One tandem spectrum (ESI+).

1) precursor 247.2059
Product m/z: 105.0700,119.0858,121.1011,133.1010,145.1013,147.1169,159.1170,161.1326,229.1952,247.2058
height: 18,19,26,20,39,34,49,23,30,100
ion: C8H9+,C9H11+,C9H13+,C10H13+,C11H13+,C11H15+,C12H15+ loss of C5H12O,C12H17+ loss of C5H10O,C17H25+ loss of H2O,C17H27O+ precursor
Which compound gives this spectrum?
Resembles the [M+H-H2O]+ spectrum of Androsterone (CC12CCC3C(CCC4CC(O)CCC43C)C1CCC2=O, m/z 273.2213); the precursor differs by -C2H2. (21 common, 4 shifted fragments) Ion formula C17H27O+. The link is tentative. Eluted at 4.2 min.

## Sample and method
Organism: Cucumis melo
Mass spectrometer: Q Exactive
Preparation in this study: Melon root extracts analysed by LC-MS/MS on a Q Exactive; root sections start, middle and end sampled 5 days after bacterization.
Time: 5 days
Material: root, middle section
Treatment: uninoculated control
Title: bacterized roots
Tags: Bacterized melon roots
